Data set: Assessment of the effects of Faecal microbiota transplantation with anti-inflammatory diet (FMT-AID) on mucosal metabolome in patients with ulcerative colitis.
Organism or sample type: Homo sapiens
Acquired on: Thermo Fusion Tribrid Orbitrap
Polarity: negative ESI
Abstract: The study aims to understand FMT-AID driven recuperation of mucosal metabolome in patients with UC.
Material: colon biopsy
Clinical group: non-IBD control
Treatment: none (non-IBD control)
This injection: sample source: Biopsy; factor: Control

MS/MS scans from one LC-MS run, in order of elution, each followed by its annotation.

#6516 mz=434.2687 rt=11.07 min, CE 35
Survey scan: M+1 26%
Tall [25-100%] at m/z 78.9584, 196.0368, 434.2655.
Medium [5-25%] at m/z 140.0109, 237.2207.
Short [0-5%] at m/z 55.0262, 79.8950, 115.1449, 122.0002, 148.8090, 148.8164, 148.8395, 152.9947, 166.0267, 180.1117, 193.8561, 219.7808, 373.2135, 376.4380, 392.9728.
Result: Composition C21H41NO6P-; not identified further. Class: Glycerophospholipids. Estimated probability 1.00.
Peak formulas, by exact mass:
78.9584 = O3P-
140.0109 = C2H7NO4P-
152.9947 = C3H6O5P-
166.0267 = C4H9NO4P-
196.0368 = C5H11NO5P-
237.2207 = C16H29O-
373.2135 = C19H34O5P- (C2H7NO lost)
434.2655 = C21H41NO6P- (precursor)

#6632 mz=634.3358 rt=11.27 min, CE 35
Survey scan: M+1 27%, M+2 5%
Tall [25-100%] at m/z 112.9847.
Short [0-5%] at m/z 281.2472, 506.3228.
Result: Composition C28H54NNaO11P-; not identified further. This ion alone may not settle the call. Estimated probability 0.92.
Peak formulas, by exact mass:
112.9847 = C2H2NaO4-

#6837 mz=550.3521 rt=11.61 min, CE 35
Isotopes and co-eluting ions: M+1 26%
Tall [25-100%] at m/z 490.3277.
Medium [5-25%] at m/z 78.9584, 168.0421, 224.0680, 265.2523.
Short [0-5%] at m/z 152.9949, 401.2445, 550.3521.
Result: Composition C27H53NO8P-; not identified further. Class: Glycerophospholipids. Estimated probability 1.00.
Peak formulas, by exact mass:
78.9584 = O3P-
168.0421 = C4H11NO4P-
224.0680 = C7H15NO5P-
265.2523 = C18H33O-
490.3277 = C25H49NO6P- (C2H4O2 lost)
550.3521 = C27H53NO8P- (precursor)

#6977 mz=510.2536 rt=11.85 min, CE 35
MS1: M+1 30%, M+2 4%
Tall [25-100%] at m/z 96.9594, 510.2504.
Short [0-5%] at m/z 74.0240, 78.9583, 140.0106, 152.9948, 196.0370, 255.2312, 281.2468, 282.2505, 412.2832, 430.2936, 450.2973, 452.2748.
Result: Ion C26H40NO7S-, likely [M-H]- of C26H41NO7S; structure open. Class: Steroids and steroid derivatives. Estimated probability 0.97.
Structure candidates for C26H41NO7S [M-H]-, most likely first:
CC(CCC(=O)NCC(=O)O)C1CCC2C3CC=C4CC(OS(=O)(=O)O)CCC4(C)C3CCC12C (49%)
other (51%)
Peak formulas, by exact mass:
96.9594 = HO4S-
255.2312 = C16H31O2-
281.2468 = C18H33O2-
430.2936 = C26H40NO4- (SO3 lost)
510.2504 = C26H40NO7S- (precursor)
